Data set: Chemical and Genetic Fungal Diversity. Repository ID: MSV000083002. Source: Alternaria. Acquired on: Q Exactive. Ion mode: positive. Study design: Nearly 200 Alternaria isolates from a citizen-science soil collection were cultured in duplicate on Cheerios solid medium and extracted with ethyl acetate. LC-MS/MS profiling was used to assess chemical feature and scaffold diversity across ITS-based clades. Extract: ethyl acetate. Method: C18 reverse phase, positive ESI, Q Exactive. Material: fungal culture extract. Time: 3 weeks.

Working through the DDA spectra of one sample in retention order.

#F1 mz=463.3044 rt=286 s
- MAJOR [> 20 %]: 463.3044 [C27H43O6+ precursor] / 427.2830 [C27H39O4+] / 240.9663 / 409.2726 [C27H37O3+] / 445.2936 [C27H41O5+]
- MODERATE [5–20 %]: 85.0646 [C5H9O+] / 113.0595 [C6H9O2+] / 428.2863 / 285.1843 [C19H25O2+] / 123.0802 [C8H11O+] / 267.1737 / 315.2310 [C21H31O2+] / 391.2617 [C27H35O2+] / 226.9508
Interpretation: Likely formula C27H42O6 ([M+H]+, ion C27H43O6+). Likely class: Steroids and steroid derivatives. Confidence 0.91.

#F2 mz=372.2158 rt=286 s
- MAJOR [> 20 %]: 251.1791 [C19H23+] / 295.1686 [C20H23O2+] / 372.2158 [C22H30NO4+ precursor] / 277.1583 [C20H21O+] / 249.1634 [C19H21+] / 147.0650 [C6H11O4+] / 269.1897 [C19H25O+] / 267.1740 [C19H23O+] / 129.0544 [C6H9O3+] / 329.2108 [C21H29O3+] / 195.1164 [C15H15+] / 81.0698 [C6H9+] / 209.1323 [C16H17+] / 177.0881
Interpretation: Best ion formula, uncertain: C22H30NO4+. Confidence 0.76.

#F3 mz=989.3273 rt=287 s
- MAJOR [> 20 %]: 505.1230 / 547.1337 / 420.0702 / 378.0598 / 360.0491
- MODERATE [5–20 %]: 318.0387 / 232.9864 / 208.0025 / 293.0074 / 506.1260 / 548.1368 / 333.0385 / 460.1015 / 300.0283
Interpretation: Not annotated.

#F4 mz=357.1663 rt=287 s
- MAJOR [> 20 %]: 357.1664 [C19H26NaO5+ precursor] / 177.0519 [C8H10NaO3+] / 203.1039 [C11H16NaO2+]
- MINOR [≤ 5 %]: 204.1072 / 178.0552
Interpretation: Likely formula C19H26O5 ([M+Na]+, ion C19H26NaO5+). Confidence 0.92.

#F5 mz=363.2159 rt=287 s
- MAJOR [> 20 %]: 363.2151 [C21H31O5+ precursor] / 123.0438 [C7H7O2+] / 345.2039 / 327.1946 [C21H27O3+] / 223.1687 [C14H23O2+] / 95.0490 [C6H7O+] / 309.1842 [C21H25O2+] / 95.0854 [C7H11+] / 205.1585 [C14H21O+] / 344.2294 / 107.0853 [C8H11+] / 198.1123 / 81.0698 [C6H9+] / 141.0544 [C7H9O3+]
Interpretation: Likely formula C21H30O5 ([M+H]+, ion C21H31O5+). Confidence 0.95.
Ranked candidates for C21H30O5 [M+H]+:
  Tricycloalternarene K, CC(CCCC(C)C1=CCC2(C)OC3=C(CC12)C(=O)CCC3O)C(=O)O: 0.08
  CC(CCCC(C)C1=CCC2(C)OC3=C(CC12)C(=O)C(O)CC3)C(=O)O: 0.04
  CC(C=O)=CCCC(C)C1=CCC(C)(O)C1CC1=C(O)CCC(O)C1=O: 0.03
  none of these: 0.85

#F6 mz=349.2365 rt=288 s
- MAJOR [> 20 %]: 349.2363 [C21H33O4+ precursor] / 221.1166 [C13H17O3+] / 81.0697 [C6H9+] / 123.0438 [C7H7O2+] / 331.2259 [C21H31O3+] / 313.2154 [C21H29O2+] / 209.1895 [C14H25O+] / 109.1010 [C8H13+] / 95.0853 [C7H11+] / 141.0543 [C7H9O3+]
- MODERATE [5–20 %]: 95.0490 [C6H7O+] / 203.1063 [C13H15O2+] / 85.0646 [C5H9O+] / 99.0802 [C6H11O+]
Interpretation: Composition C21H33O4+; not identified further. Likely class: Prenol lipids. Confidence 1.00.

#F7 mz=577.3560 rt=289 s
- MAJOR [> 20 %]: 474.2929 [C24H41N3NaO5+] / 365.2037 / 577.3560 [C28H50N4NaO7+ precursor] / 492.3035 [C24H43N3NaO6+]
- MODERATE [5–20 %]: 430.3030 [C23H41N3NaO3+] / 252.1200 [C11H19NNaO4+] / 376.2198 [C18H31N3NaO4+] / 475.2959 / 251.1362 [C11H20N2NaO3+] / 100.1119 [C6H14N+] / 366.2071 / 212.1278 [C11H18NO3+]
- MINOR [≤ 5 %]: 319.1984 [C16H28N2NaO3+] / 184.1330
Interpretation: Likely formula C28H50N4O7 ([M+Na]+, ion C28H50N4NaO7+). Confidence 0.94.

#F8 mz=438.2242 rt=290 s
- MAJOR [> 20 %]: 438.2239 [C24H33NNaO5+ precursor] / 210.0370 [C7H9NNaO5+] / 394.1980 [C22H29NNaO4+]
- MODERATE [5–20 %]: 420.2132 [C24H31NNaO4+]
- MINOR [≤ 5 %]: 269.1873 [C17H26NaO+] / 395.2012 / 137.1323 [C10H17+] / 70.0651 [C4H8N+] / 421.2203 / 95.0853 [C7H11+] / 211.0410 / 121.1008 [C9H13+] / 107.0855 [C8H11+] / 81.0698 [C6H9+]
Interpretation: Likely formula C24H33NO5 ([M+Na]+, ion C24H33NNaO5+). Confidence 0.92.

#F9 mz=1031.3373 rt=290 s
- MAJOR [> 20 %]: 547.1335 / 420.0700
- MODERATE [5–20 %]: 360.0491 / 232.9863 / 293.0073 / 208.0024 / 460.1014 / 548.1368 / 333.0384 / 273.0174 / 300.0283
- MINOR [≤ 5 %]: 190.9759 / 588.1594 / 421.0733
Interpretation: Not annotated.

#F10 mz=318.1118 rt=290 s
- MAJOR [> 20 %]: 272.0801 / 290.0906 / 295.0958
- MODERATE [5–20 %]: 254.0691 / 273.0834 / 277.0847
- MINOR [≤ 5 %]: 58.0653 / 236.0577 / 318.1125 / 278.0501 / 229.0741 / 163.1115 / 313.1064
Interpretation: No annotation.

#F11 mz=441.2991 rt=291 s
- MAJOR [> 20 %]: 173.0957 [C12H13O+] / 71.0491 [C4H7O+] / 423.2464 / 171.0801 [C12H11O+] / 111.0802 [C7H11O+] / 187.1114 [C13H15O+] / 441.2990 [C28H41O4+ precursor] / 265.1582 [C19H21O+] / 267.1737 [C19H23O+] / 83.0854 [C6H11+] / 405.2374 / 85.0646 [C5H9O+] / 293.1889 [C21H25O+] / 81.0698 [C6H9+]
Interpretation: Composition C28H41O4+; not identified further. Confidence 0.99.

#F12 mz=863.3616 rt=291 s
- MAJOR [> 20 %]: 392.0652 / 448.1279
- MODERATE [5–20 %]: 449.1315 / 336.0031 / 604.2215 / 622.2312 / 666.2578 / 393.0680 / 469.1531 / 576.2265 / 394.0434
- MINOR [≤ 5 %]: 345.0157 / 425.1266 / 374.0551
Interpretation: Not annotated.

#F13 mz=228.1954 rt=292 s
- MAJOR [> 20 %]: 95.0853 [C7H11+] / 175.1478 [C13H19+] / 109.1010 [C8H13+] / 83.0853 [C6H11+] / 81.0697 [C6H9+] / 193.1583 [C13H21O+] / 97.1010 [C7H13+] / 67.0542 [C5H7+] / 69.0698 [C5H9+]
- MODERATE [5–20 %]: 133.1009 [C10H13+] / 228.1960 [C13H26NO2+ precursor] / 119.0853 [C9H11+] / 55.0544 [C4H7+] / 211.1686 [C13H23O2+]
Interpretation: Composition C13H26NO2+; not identified further. Confidence 1.00.

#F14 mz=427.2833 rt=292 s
- MAJOR [> 20 %]: 267.1737 [C19H23O+] / 409.2725 [C27H37O3+] / 427.2812 [C27H39O4+ precursor] / 85.0646 [C5H9O+] / 249.1632 [C19H21+] / 113.0594 [C6H9O2+] / 391.2622 [C27H35O2+]
- MODERATE [5–20 %]: 297.2202 [C21H29O+] / 410.2762 / 143.0853 [C11H11+] / 287.1613 / 313.2156 [C21H29O2+] / 285.1842 [C19H25O2+] / 123.0802 [C8H11O+]
Interpretation: Composition C27H39O4+; not identified further. Likely class: Steroids and steroid derivatives. Confidence 0.99.

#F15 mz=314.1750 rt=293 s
- MAJOR [> 20 %]: 286.1795 [C18H24NO2+] / 170.0445 / 314.1749 [C19H24NO3+ precursor] / 163.1478 [C12H19+] / 296.1639 [C19H22NO2+] / 126.0547 [C6H8NO2+] / 147.1165 [C11H15+] / 138.0547 [C7H8NO2+]
- MODERATE [5–20 %]: 107.0854 [C8H11+] / 81.0687 / 250.2525 / 147.0438 [C9H7O2+] / 135.1166 [C10H15+] / 133.1010 [C10H13+]
Interpretation: Composition C19H24NO3+; not identified further. Confidence 0.95.

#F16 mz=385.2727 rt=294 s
- MAJOR [> 20 %]: 385.2728 [C25H37O3+ precursor] / 367.2621 [C25H35O2+] / 107.0853 [C8H11+] / 349.2516 [C25H33O+] / 95.0853 [C7H11+] / 135.1166 [C10H15+] / 231.1376 [C15H19O2+]
- MODERATE [5–20 %]: 215.1790 [C16H23+] / 147.1165 [C11H15+] / 121.1009 [C9H13+] / 81.0697 [C6H9+] / 109.1010 [C8H13+] / 185.1322 [C14H17+] / 119.0853 [C9H11+]
Interpretation: Composition C25H37O3+; not identified further. Confidence 1.00.

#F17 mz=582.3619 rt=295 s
- MAJOR [> 20 %]: 385.2727 [C25H37O3+] / 367.2621 / 403.2831 [C25H39O4+]
- MODERATE [5–20 %]: 95.0853 [C7H11+] / 107.0853 [C8H11+] / 121.1010 [C9H13+] / 135.1166 [C10H15+] / 386.2761 / 177.0885 / 349.2520 / 147.1165 [C11H15+] / 109.1011 [C8H13+] / 81.0698 [C6H9+] / 85.0283 [C4H5O2+]
Interpretation: Likely formula C31H48O9 ([M+NH4]+, ion C31H52NO9+). Confidence 0.94.

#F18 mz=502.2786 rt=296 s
- MAJOR [> 20 %]: 484.2684 [C28H38NO6+] / 190.0495 [C10H8NO3+] / 172.0389 [C10H6NO2+] / 146.0598 [C9H8NO+] / 502.2836 [C28H40NO7+ precursor] / 164.0703 [C9H10NO2+] / 485.2722
- MODERATE [5–20 %]: 203.1427 [C14H19O+] / 466.2582 [C28H36NO5+] / 275.2002 [C18H27O2+] / 150.0547 [C8H8NO2+] / 257.1894 [C18H25O+]
- MINOR [≤ 5 %]: 215.1790 [C16H23+] / 303.1948
Interpretation: Composition C28H40NO7+; not identified further. Confidence 0.97.

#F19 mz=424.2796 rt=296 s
- MAJOR [> 20 %]: 265.1905 [C15H25N2O2+]
- MODERATE [5–20 %]: 424.2790 [C22H38N3O5+ precursor] / 220.1691 [C14H22NO+] / 293.1854 [C16H25N2O3+] / 266.1937
- MINOR [≤ 5 %]: 407.2560 / 197.1283 [C10H17N2O2+]
Interpretation: Likely formula C22H37N3O5 ([M+H]+, ion C22H38N3O5+). Confidence 0.76.

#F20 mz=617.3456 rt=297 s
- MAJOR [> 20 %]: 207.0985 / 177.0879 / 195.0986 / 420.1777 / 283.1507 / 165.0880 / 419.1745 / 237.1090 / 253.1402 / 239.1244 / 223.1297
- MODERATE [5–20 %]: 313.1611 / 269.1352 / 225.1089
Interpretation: No annotation.

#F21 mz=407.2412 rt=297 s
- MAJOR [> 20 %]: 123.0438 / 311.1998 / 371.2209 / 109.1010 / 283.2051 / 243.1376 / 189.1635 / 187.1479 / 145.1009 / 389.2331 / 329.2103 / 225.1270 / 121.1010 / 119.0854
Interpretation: No confident match or formula.

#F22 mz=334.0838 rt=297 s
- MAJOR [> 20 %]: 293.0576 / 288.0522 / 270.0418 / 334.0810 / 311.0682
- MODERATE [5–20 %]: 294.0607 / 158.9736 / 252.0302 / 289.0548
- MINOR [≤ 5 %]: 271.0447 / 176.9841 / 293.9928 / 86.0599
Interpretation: No annotation.

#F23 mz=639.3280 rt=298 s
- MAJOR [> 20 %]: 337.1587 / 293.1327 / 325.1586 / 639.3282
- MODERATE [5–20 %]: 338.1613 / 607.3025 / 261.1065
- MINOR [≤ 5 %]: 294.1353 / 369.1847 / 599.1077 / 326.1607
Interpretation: Not annotated.

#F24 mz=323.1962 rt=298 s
- MAJOR [> 20 %]: 323.1957 [C17H27N2O4+ precursor] / 156.1016 [C8H14NO2+] / 287.1748 [C17H23N2O2+] / 305.1852 [C17H25N2O3+]
- MODERATE [5–20 %]: 138.0911 [C8H12NO+] / 168.1015 [C9H14NO2+] / 150.0910 [C9H12NO+]
- MINOR [≤ 5 %]: 288.1789 / 157.1052 / 240.9661 / 306.1883 / 139.0751 / 295.0958
Interpretation: Best ion formula, uncertain: C17H27N2O4+. Confidence 0.82.

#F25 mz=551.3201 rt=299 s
- MAJOR [> 20 %]: 533.3100 [C30H45O8+] / 551.3212 [C30H47O9+ precursor] / 299.2360 [C21H31O+] / 411.2881 [C27H39O3+] / 297.2211 [C21H29O+] / 281.2255 [C21H29+] / 85.0646 [C5H9O+] / 269.1895 [C19H25O+] / 113.0595 [C6H9O2+] / 429.2984 [C27H41O4+] / 393.2777 [C27H37O2+] / 187.1477 [C14H19+] / 95.0853 [C7H11+] / 475.2683 [C27H39O7+]
Interpretation: Composition C30H47O9+; not identified further. Confidence 0.93.

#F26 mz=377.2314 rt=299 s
- MAJOR [> 20 %]: 377.2313 [C22H33O5+ precursor] / 359.2216 [C22H31O4+] / 145.1009 [C11H13+] / 187.1478 [C14H19+] / 201.1633 [C15H21+] / 205.1584 [C14H21O+] / 125.0958 [C8H13O+] / 228.1378 / 143.1065 [C8H15O2+] / 341.2111 [C22H29O3+] / 336.0034 / 107.0853 [C8H11+] / 273.1473 [C17H21O3+] / 123.0439 [C7H7O2+]
Interpretation: Composition C22H33O5+; not identified further. Confidence 1.00.

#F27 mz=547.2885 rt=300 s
- MAJOR [> 20 %]: 529.2781 [C30H41O8+] / 385.2728 [C25H37O3+] / 471.2362 [C27H35O7+] / 85.0646 [C5H9O+] / 425.2675 [C27H37O4+] / 407.2568 [C27H35O3+] / 113.0594 [C6H9O2+] / 547.2837 [C30H43O9+ precursor] / 295.2045 [C21H27O+] / 283.1690 [C19H23O2+] / 95.0853 [C7H11+] / 67.0542 [C5H7+] / 123.0801 [C8H11O+] / 311.1998 [C21H27O2+]
Interpretation: Composition C30H43O9+; not identified further. Confidence 0.94.

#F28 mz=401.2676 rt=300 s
- MAJOR [> 20 %]: 257.1896 [C18H25O+] / 95.0853 [C7H11+] / 81.0698 [C6H9+] / 107.0853 [C8H11+] / 120.0653 / 159.1165 [C12H15+] / 199.1478 [C15H19+] / 109.1010 [C8H13+] / 401.2694 [C25H37O4+ precursor] / 145.1010 [C11H13+] / 121.1010 [C9H13+] / 147.1165 [C11H15+] / 119.0853 [C9H11+] / 93.0698 [C7H9+]
Interpretation: Composition C25H37O4+; not identified further. Confidence 1.00.

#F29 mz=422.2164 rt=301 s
- MAJOR [> 20 %]: 120.0653 [C4H10NO3+] / 74.0599 [C3H8NO+] / 261.1480 / 102.0548 [C4H8NO2+]
- MODERATE [5–20 %]: 243.1375 [C16H19O2+] / 404.2058 [C22H30NO6+] / 386.1952 [C22H28NO5+] / 368.1848 / 56.0497 [C3H6N+] / 303.1585 / 422.2202 [C22H32NO7+ precursor]
- MINOR [≤ 5 %]: 97.0282
Interpretation: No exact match. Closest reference: 3-hydroxynonanoyl threonine, CCCCCCC(O)CC(=O)NC(C(=O)O)C(C)O ([M+H]+ 276.1805), shifted by +146.0368 (+C9H6O2). That gives C22H31NO7 ([M+H]+). The formula is firmer than the structure.

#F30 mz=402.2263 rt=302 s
- MAJOR [> 20 %]: 257.1895 [C18H25O+] / 120.0653 [C4H10NO3+] / 135.0439 [C8H7O2+] / 199.1478 [C15H19+] / 402.2277 [C23H32NO5+ precursor] / 74.0599 [C3H8NO+] / 237.1634 [C18H21+] / 102.0548 [C4H8NO2+] / 384.2166 [C23H30NO4+] / 255.1739 [C18H23O+] / 283.1683 [C19H23O2+] / 239.1789 [C18H23+]
- MODERATE [5–20 %]: 183.1166 [C14H15+] / 265.1582 [C19H21O+]
Interpretation: Composition C23H32NO5+; not identified further. Confidence 0.95.
